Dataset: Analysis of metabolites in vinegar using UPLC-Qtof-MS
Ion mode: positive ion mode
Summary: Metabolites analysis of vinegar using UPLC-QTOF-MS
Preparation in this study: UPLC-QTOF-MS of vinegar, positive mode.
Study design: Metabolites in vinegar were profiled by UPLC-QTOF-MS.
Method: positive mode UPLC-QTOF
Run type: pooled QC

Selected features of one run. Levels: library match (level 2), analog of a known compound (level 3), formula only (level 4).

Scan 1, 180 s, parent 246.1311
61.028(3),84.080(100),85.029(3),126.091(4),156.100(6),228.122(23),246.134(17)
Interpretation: Fragment formulas: 228.122 C11H18NO4+, 84.080 C5H10N+. Composition C11H20NO5+; not identified further.

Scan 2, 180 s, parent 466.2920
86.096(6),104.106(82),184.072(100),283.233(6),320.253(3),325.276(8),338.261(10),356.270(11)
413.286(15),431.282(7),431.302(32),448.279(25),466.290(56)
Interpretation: Fragment formulas: 184.072 C5H15NO4P+, 104.106 C5H14NO+. Composition C22H45NO7P+; not identified further. Likely class: Glycerophospholipids.

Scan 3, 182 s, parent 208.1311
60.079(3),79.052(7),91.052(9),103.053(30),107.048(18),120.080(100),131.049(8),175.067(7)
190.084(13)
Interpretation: Assigned ions: 131.049 C9H7O+, 120.080 C8H10N+, 107.048 C7H7O+, 103.053 C8H7+, 91.052 C7H7+, 79.052 C6H7+. Composition C12H18NO2+; not identified further.

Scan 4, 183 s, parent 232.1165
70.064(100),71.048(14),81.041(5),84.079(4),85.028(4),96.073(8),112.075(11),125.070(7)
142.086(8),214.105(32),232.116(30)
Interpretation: Composition C10H18NO5+; not identified further.

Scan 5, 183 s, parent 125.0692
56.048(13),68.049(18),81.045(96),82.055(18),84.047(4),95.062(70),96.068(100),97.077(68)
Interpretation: Main product ions: 97.077 C5H9N2+, 81.045 C4H5N2+, 68.049 C4H6N+, 56.048 C3H6N+. Likely formula C6H8N2O ([M+H]+, ion C6H9N2O+). Likely class: Azoles.
Chance of each structure for C6H8N2O [M+H]+: 2-(3-methylimidazol-4-yl)acetaldehyde, Cn1cncc1CC=O, p=0.20; Cn1cnc(CC=O)c1, p=0.19; 4-methylpyrazine-1-carbaldehyde, CN1C=CN(C=O)C=C1, p=0.03; something else, p=0.58

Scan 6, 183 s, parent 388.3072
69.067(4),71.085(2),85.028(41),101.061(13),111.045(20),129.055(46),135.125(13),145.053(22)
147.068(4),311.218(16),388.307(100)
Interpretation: Composition C21H42NO5+; not identified further.

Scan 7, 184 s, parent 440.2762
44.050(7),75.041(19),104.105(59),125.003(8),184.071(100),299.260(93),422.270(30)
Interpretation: Fragment formulas: 299.260 C18H35O3+, 184.071 C5H15NO4P+. Composition C20H43NO7P+; not identified further. Likely class: Glycerophospholipids.

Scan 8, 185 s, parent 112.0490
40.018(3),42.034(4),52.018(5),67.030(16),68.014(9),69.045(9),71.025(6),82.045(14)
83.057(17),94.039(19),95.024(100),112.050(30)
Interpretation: Peaks explained: 95.024 C4H3N2O+, 94.039 C4H4N3+, 68.014 C3H2NO+, 67.030 C3H3N2+. Cytosine, C4H5N3O, [M+H]+, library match (level 2). SMILES Nc1ccnc(=O)[nH]1. Class: Diazines.

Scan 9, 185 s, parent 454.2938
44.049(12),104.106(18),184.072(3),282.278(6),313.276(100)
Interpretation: Main product ions: 313.276 C19H37O3+, 282.278 C18H36NO+. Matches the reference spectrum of LPE 16:0: C21H44NO7P, ion [M+H]+. Branching and the place of the chain on the backbone are not determined. Belongs to lysophosphatidylethanolamine.

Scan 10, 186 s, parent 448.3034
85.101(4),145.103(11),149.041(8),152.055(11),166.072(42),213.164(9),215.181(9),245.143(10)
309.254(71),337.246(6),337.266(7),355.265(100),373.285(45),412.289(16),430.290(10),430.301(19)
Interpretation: Peaks explained: 355.265 C24H35O2+, 309.254 C23H33+, 152.055 C4H10NO5+. Composition C26H42NO5+; not identified further. Likely class: Steroids and steroid derivatives.

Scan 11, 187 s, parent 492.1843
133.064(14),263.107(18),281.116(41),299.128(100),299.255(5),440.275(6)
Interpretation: Composition C24H30NO10+; not identified further. Likely class: Lignan glycosides.

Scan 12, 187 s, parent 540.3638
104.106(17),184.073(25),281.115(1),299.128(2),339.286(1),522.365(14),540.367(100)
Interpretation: Composition C26H55NO8P+; not identified further. Likely class: Glycerophospholipids.
Chance of each structure: CCCCCCCCCCCCCCCCCC(=O)OCC(COP(=O)([O-])OCC[N+](C)(C)C)OO as [M+H]+, p=0.11; CCCCCCCCCCCCCCCCCC(=O)C(OP(=O)([O-])OCC[N+](C)(C)C)C(CO)OO as [M+H]+, p=0.04; CCCCCCCCCCCCC(OP(=O)([O-])OCC[N+](C)(C)C)C(CO)OCCCCC(=O)OC as [M+H]+, p=0.03; CCCCCCCCCCCCCCCCCC(=O)OCC(COP(=O)(O)OCC[N+](C)(C)C)OO as [M]+, p=0.03; something else, p=0.79
